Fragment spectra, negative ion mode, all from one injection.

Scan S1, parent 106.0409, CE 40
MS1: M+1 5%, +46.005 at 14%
106.041 / 100.0 precursor; 92.084 / 5.4; 65.014 / 17.1 C3HN2- (C2H3N lost)
64.084 / 3.8; 64.019 / 7.7 C4H2N- (CH2N2 lost); 63.958 / 5.1
Result: Ion C5H4N3-, likely [M-H]- of C5H5N3; structure open. (p = 0.93). RT = 8.9 min.
Candidates for C5H5N3 [M-H]-, with the chance of each: 5H-imidazo[1,2-b]pyrazole, c1cn2[nH]ccc2n1 (0.10) | other (0.90)

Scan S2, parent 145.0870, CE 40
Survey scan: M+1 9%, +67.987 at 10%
145.087 / 63.6 precursor; 123.931 / 3.0; 118.041 / 4.6
101.061 / 3.9; 99.081 / 100.0 C6H11O- (CH2O2 lost); 92.086 / 3.2
Result: Composition C7H13O3-; not identified further. (p = 0.99). RT = 9.3 min

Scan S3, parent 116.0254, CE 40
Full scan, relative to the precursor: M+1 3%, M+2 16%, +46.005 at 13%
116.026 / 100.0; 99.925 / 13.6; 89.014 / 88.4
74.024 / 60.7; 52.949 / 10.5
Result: Ion C6H2N3-, likely [M-H]- of C6H3N3; structure open. (p = 0.98). RT = 9.6 min.
Candidates for C6H3N3 [M-H]-, with the chance of each: prop-1-ene-1,1,3-tricarbonitrile, N#CCC=C(C#N)C#N (0.10) | 1H-pyrrole-3,4-dicarbonitrile, N#Cc1c[nH]cc1C#N (0.04) | 1H-pyrrole-2,3-dicarbonitrile, N#Cc1cc[nH]c1C#N (0.03) | other (0.83)

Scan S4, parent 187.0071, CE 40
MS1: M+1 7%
187.007 / 23.4 precursor; 145.960 / 6.2; 107.050 / 100.0 C7H7O- (SO3 lost)
79.957 / 24.0
Result: Ion C7H7O4S-, likely [M-H]- of C7H8O4S; structure open. (p = 0.98). RT = 9.0 min.
Candidates for C7H8O4S [M-H]-, with the chance of each: p-Cresol sulfate, Cc1ccc(OS(=O)(=O)O)cc1 (0.43) | o-cresol sulfate, Cc1ccccc1OS(=O)(=O)O (0.12) | 4-methyl-5-oxocyclohexa-1,3-diene-1-sulfonic acid, CC1=CC=C(S(=O)(=O)O)CC1=O (0.08) | other (0.37)

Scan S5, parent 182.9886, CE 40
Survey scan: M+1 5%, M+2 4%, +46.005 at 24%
112.986 / 83.1 C2F3O2- (CHF3 lost); 94.917 / 17.3; 92.086 / 5.3
68.995 / 100.0 CF3-
Result: Composition C3HF6O2-; not identified further. Class: Organooxygen compounds. (p = 0.99). RT = 8.6 min

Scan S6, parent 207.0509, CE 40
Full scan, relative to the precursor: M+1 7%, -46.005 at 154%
161.046 / 70.5 C6H9O5- (CH2O2 lost); 133.051 / 15.5 C5H9O4- (C2H2O3 lost); 118.994 / 13.1
92.085 / 14.8; 86.031 / 14.2; 85.029 / 20.6 C4H5O2-
83.014 / 28.5 C4H3O2-; 73.029 / 100.0 C3H5O2-; 64.036 / 14.1
59.013 / 27.8 C2H3O2-
Result: Composition C7H11O7-; not identified further. (p = 1.00). RT = 9.7 min

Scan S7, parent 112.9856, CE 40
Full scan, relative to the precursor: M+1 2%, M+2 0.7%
112.986 / 4.6 precursor; 68.995 / 100.0 CF3- (CO2 lost)
Result: Composition C2F3O2-; not identified further. Class: Carboxylic acids and derivatives. May be an in-source fragment. (p = 0.97). RT = 9.7 min

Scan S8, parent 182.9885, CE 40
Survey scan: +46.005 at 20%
138.907 / 6.4; 112.986 / 86.3 C2F3O2- (CHF3 lost); 94.917 / 23.7
83.025 / 7.5; 68.995 / 100.0 CF3-; 65.014 / 4.9
Result: Composition C3HF6O2-; not identified further. Class: Organooxygen compounds. (p = 0.99). RT = 9.0 min

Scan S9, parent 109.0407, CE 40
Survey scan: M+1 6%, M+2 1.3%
109.041 / 38.5 precursor; 82.030 / 25.0 C4H4NO- (HCN lost); 79.030 / 5.8 C4H3N2- (CH2O lost)
68.014 / 5.2 C3H2NO- (C2H3N lost); 67.030 / 100.0 C3H3N2- (C2H2O lost); 65.998 / 6.5 C3NO- (C2H5N lost)
65.014 / 8.2 C3HN2- (C2H4O lost); 58.029 / 7.3
Result: Ion C5H5N2O-, likely [M-H]- of C5H6N2O; structure open. (p = 0.98). RT = 9.5 min.
Candidates for C5H6N2O [M-H]-, with the chance of each: N-[(Z)-2-cyanoethenyl]acetamide, CC(=O)NC=CC#N (0.43) | N-(1-cyanoethenyl)acetamide, C=C(C#N)NC(C)=O (0.08) | other (0.49)

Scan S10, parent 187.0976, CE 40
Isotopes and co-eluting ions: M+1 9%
187.099 / 10.1 precursor; 169.087 / 30.9 C9H13O3- (H2O lost); 125.097 / 100.0 C8H13O- (CH2O3 lost)
124.005 / 6.3; 107.050 / 36.0 C7H7O- (C2H8O3 lost); 92.085 / 8.0
86.868 / 5.6; 72.993 / 12.1 C2HO3-; 71.050 / 7.1 C4H7O-
Result: Ion C9H15O4-, likely [M-H]- of C9H16O4; structure open. (p = 0.97). RT = 9.4 min.
Candidates for C9H16O4 [M-H]-, with the chance of each: CCCCCC(=O)CC(O)C(=O)O (in silico) (0.15) | Azelaic acid, O=C(O)CCCCCCCC(=O)O (0.12) | other (0.73)

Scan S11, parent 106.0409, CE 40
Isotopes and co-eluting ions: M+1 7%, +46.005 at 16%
106.041 / 100.0 precursor; 92.084 / 4.1; 65.014 / 15.0 C3HN2- (C2H3N lost)
64.019 / 10.2 C4H2N- (CH2N2 lost)
Result: Ion C5H4N3-, likely [M-H]- of C5H5N3; structure open. (p = 0.98). RT = 8.7 min.
Candidates for C5H5N3 [M-H]-, with the chance of each: 2-(1-aminoethylidene)propanedinitrile, CC(N)=C(C#N)C#N (0.06) | CC(CC#N)=NC#N (in silico) (0.05) | other (0.89)

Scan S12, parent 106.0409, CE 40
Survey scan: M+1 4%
106.041 / 100.0 precursor; 92.085 / 7.5; 80.911 / 5.0
65.014 / 9.8 C3HN2- (C2H3N lost); 64.019 / 5.6 C4H2N- (CH2N2 lost)
Result: Ion C5H4N3-, likely [M-H]- of C5H5N3; structure open. (p = 0.91). RT = 9.1 min.
Candidates for C5H5N3 [M-H]-, with the chance of each: 5H-imidazo[1,2-b]pyrazole, c1cn2[nH]ccc2n1 (0.10) | other (0.90)

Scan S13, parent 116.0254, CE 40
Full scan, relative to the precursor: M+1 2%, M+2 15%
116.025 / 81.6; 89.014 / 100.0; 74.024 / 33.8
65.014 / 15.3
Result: Ion C6H2N3-, likely [M-H]- of C6H3N3; structure open. (p = 0.99). RT = 9.8 min.
Candidates for C6H3N3 [M-H]-, with the chance of each: prop-1-ene-1,1,3-tricarbonitrile, N#CCC=C(C#N)C#N (0.11) | 1H-pyrrole-3,4-dicarbonitrile, N#Cc1c[nH]cc1C#N (0.04) | 1H-pyrrole-2,3-dicarbonitrile, N#Cc1cc[nH]c1C#N (0.03) | other (0.82)

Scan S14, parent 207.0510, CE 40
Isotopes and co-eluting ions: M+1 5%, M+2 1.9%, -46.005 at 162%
161.046 / 57.7 C6H9O5- (CH2O2 lost); 102.886 / 10.9; 92.083 / 24.0
85.029 / 12.9 C4H5O2-; 83.014 / 69.8 C4H3O2-; 73.029 / 100.0 C3H5O2-
67.883 / 12.3; 59.013 / 32.0 C2H3O2-
Result: Composition C7H11O7-; not identified further. (p = 1.00). RT = 9.5 min

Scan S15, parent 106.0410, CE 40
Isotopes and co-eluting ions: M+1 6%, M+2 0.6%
106.041 / 100.0 precursor; 79.030 / 0.7 C4H3N2- (HCN lost); 65.014 / 13.1 C3HN2- (C2H3N lost)
64.019 / 10.4 C4H2N- (CH2N2 lost)
Result: Ion C5H4N3-, likely [M-H]- of C5H5N3; structure open. (p = 0.98). RT = 9.8 min.
Candidates for C5H5N3 [M-H]-, with the chance of each: 2-(1-aminoethylidene)propanedinitrile, CC(N)=C(C#N)C#N (0.06) | CC(CC#N)=NC#N (in silico) (0.05) | other (0.89)

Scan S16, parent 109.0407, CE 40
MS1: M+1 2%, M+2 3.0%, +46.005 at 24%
109.041 / 24.6 precursor; 92.083 / 32.8; 82.030 / 13.6 C4H4NO- (HCN lost)
67.030 / 100.0 C3H3N2- (C2H2O lost); 66.076 / 15.6; 65.014 / 17.0 C3HN2- (C2H4O lost)
Result: Ion C5H5N2O-, likely [M-H]- of C5H6N2O; structure open. (p = 0.97). RT = 8.6 min.
Candidates for C5H6N2O [M-H]-, with the chance of each: N-[(Z)-2-cyanoethenyl]acetamide, CC(=O)NC=CC#N (0.43) | N-(1-cyanoethenyl)acetamide, C=C(C#N)NC(C)=O (0.08) | other (0.49)

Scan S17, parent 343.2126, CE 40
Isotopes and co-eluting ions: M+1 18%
343.212 / 100.0 precursor; 255.160 / 11.1 C14H23O4- (C4H8O2 lost); 230.177 / 11.0
219.140 / 17.4; 201.114 / 16.8 C10H17O4-; 171.103 / 17.8 C9H15O3-
87.045 / 13.2 C4H7O2-; 84.121 / 9.5; 83.050 / 15.6 C5H7O-
80.965 / 14.1; 79.957 / 16.3
Result: Composition C18H31O6-; not identified further. Class: Fatty Acyls. (p = 1.00). RT = 9.4 min

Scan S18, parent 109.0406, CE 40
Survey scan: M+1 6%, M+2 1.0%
109.041 / 33.3 precursor; 82.029 / 25.3 C4H4NO- (HCN lost); 79.030 / 4.7 C4H3N2- (CH2O lost)
68.014 / 13.5 C3H2NO- (C2H3N lost); 67.030 / 100.0 C3H3N2- (C2H2O lost); 65.998 / 5.8 C3NO- (C2H5N lost)
65.014 / 16.7 C3HN2- (C2H4O lost); 58.029 / 5.0
Result: Ion C5H5N2O-, likely [M-H]- of C5H6N2O; structure open. (p = 0.99). RT = 9.7 min.
Candidates for C5H6N2O [M-H]-, with the chance of each: N-[(Z)-2-cyanoethenyl]acetamide, CC(=O)NC=CC#N (0.30) | N-(1-cyanoethenyl)acetamide, C=C(C#N)NC(C)=O (0.08) | 1-acetylaziridine-2-carbonitrile, CC(=O)N1CC1C#N (0.04) | 2-(2,5-dihydro-1,2-oxazol-3-yl)acetonitrile, N#CCC1=CCON1 (0.03) | other (0.55)

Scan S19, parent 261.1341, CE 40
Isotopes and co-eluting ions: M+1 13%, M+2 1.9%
261.135 / 13.3 precursor; 187.098 / 57.5 C9H15O4- (C3H6O2 lost); 125.097 / 100.0 C8H13O-
123.082 / 7.3 C8H11O-; 97.066 / 12.2 C6H9O-; 92.085 / 6.0
57.034 / 2.6
Result: Composition C12H21O6-; not identified further. Class: Hydroxy acids and derivatives. (p = 1.00). RT = 8.9 min

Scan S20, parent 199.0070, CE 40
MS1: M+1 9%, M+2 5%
199.007 / 17.5 precursor; 155.108 / 4.2; 119.050 / 100.0 C8H7O- (SO3 lost)
101.040 / 4.8 C8H5- (H2O4S lost); 80.965 / 14.1 HO3S-; 79.957 / 29.9
Result: Ion C8H7O4S-, likely [M-H]- of C8H8O4S; structure open. Class: Organic sulfuric acids and derivatives. (p = 0.98). RT = 9.6 min.
Candidates for C8H8O4S [M-H]-, with the chance of each: (3-ethenylphenyl)oxidanesulfonic acid, C=Cc1cccc(OS(=O)(=O)O)c1 (0.19) | 4-vinylphenol sulfate, C=Cc1ccc(OS(=O)(=O)O)cc1 (0.10) | 2-phenylethenyl hydrogen sulfate, O=S(=O)(O)OC=Cc1ccccc1 (0.04) | other (0.67)

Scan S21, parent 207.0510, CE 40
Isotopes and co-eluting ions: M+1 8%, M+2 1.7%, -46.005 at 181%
161.046 / 49.2 C6H9O5- (CH2O2 lost); 96.960 / 51.3; 92.083 / 15.1
85.029 / 20.1 C4H5O2-; 83.014 / 50.6 C4H3O2-; 78.038 / 12.3
73.029 / 100.0 C3H5O2-; 71.013 / 18.4 C3H3O2-; 59.013 / 48.1 C2H3O2-
56.006 / 12.1
Result: Composition C7H11O7-; not identified further. (p = 1.00). RT = 9.9 min

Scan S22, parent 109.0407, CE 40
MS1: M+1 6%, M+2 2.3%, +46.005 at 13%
109.041 / 46.7 precursor; 82.030 / 27.7 C4H4NO- (HCN lost); 79.029 / 5.8 C4H3N2- (CH2O lost)
67.030 / 100.0 C3H3N2- (C2H2O lost); 65.998 / 5.1 C3NO- (C2H5N lost); 65.014 / 23.7 C3HN2- (C2H4O lost)
63.085 / 4.3; 58.029 / 9.1; 52.025 / 4.5
Result: Ion C5H5N2O-, likely [M-H]- of C5H6N2O; structure open. (p = 0.97). RT = 9.4 min.
Candidates for C5H6N2O [M-H]-, with the chance of each: N-[(Z)-2-cyanoethenyl]acetamide, CC(=O)NC=CC#N (0.43) | N-(1-cyanoethenyl)acetamide, C=C(C#N)NC(C)=O (0.08) | other (0.49)

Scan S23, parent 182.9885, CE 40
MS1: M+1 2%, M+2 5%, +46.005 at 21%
112.986 / 73.9 C2F3O2- (CHF3 lost); 94.917 / 23.9; 83.025 / 3.7
68.995 / 100.0 CF3-
Result: Composition C3HF6O2-; not identified further. Class: Organooxygen compounds. (p = 0.99). RT = 9.7 min

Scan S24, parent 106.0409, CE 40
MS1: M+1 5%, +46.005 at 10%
106.041 / 100.0 precursor; 92.084 / 5.5; 65.014 / 18.2 C3HN2- (C2H3N lost)
64.019 / 14.3 C4H2N- (CH2N2 lost); 57.949 / 2.3
Result: Ion C5H4N3-, likely [M-H]- of C5H5N3; structure open. (p = 0.98). RT = 9.3 min.
Candidates for C5H5N3 [M-H]-, with the chance of each: 2-(1-aminoethylidene)propanedinitrile, CC(N)=C(C#N)C#N (0.06) | CC(CC#N)=NC#N (in silico) (0.05) | other (0.89)

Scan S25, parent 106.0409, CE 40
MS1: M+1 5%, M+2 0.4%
106.041 / 100.0 precursor; 92.086 / 2.5; 92.081 / 0.6
65.014 / 13.8 C3HN2- (C2H3N lost); 64.019 / 13.4 C4H2N- (CH2N2 lost)
Result: Ion C5H4N3-, likely [M-H]- of C5H5N3; structure open. (p = 0.98). RT = 9.6 min.
Candidates for C5H5N3 [M-H]-, with the chance of each: 2-(1-aminoethylidene)propanedinitrile, CC(N)=C(C#N)C#N (0.06) | CC(CC#N)=NC#N (in silico) (0.05) | other (0.89)

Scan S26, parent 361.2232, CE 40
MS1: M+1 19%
361.224 / 100.0 precursor; 343.212 / 5.3 C18H31O6- (H2O lost); 273.170 / 4.4 C14H25O5- (C4H8O2 lost)
201.112 / 19.3 C10H17O4-; 198.966 / 4.0; 171.103 / 9.2 C9H15O3-
127.113 / 4.9 C8H15O-; 102.905 / 4.1; 92.085 / 4.3
87.045 / 3.7 C4H7O2-; 83.050 / 6.6 C5H7O-; 75.008 / 4.8 C2H3O3-
57.034 / 4.8 C3H5O-
Result: Ion C18H33O7-, likely [M-H]- of C18H34O7; structure open. (p = 0.95). RT = 8.9 min

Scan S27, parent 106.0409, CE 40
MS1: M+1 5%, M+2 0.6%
106.041 / 100.0 precursor; 92.085 / 1.7; 75.966 / 1.6
65.998 / 1.5; 65.014 / 15.4 C3HN2- (C2H3N lost); 64.019 / 10.4 C4H2N- (CH2N2 lost)
Result: Ion C5H4N3-, likely [M-H]- of C5H5N3; structure open. (p = 0.98). RT = 9.4 min.
Candidates for C5H5N3 [M-H]-, with the chance of each: 2-(1-aminoethylidene)propanedinitrile, CC(N)=C(C#N)C#N (0.06) | CC(CC#N)=NC#N (in silico) (0.05) | other (0.89)

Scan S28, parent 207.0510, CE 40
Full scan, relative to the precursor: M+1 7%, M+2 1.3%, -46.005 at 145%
161.046 / 85.8 C6H9O5- (CH2O2 lost); 118.993 / 20.2; 85.029 / 18.9 C4H5O2-
83.014 / 73.7 C4H3O2-; 73.029 / 100.0 C3H5O2-; 59.013 / 29.6 C2H3O2-
Result: Composition C7H11O7-; not identified further. (p = 1.00). RT = 9.0 min

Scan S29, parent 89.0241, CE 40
89.024 / 99.2 precursor; 60.992 / 100.0 CHO3- (C2H4 lost); 60.035 / 2.5
59.013 / 19.4 C2H3O2- (CH2O lost)
Result: Ion C3H5O3-, likely [M-H]- of C3H6O3; structure open. (p = 0.96). RT = 8.7 min.
Candidates for C3H6O3 [M-H]-, with the chance of each: Methoxyacetic acid, COCC(=O)O (0.08) | 2-hydroperoxypropanal, CC(C=O)OO (0.08) | oxetane-2,2-diol, OC1(O)CCO1 (0.08) | Glyceraldehyde, O=CC(O)CO (0.06) | 3-hydroxypropionic acid, O=C(O)CCO (0.06) | other (0.64)

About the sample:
Source: Canis lupus familiaris
MS platform: Thermo Q Exactive Orbitrap
Material: serum
Sample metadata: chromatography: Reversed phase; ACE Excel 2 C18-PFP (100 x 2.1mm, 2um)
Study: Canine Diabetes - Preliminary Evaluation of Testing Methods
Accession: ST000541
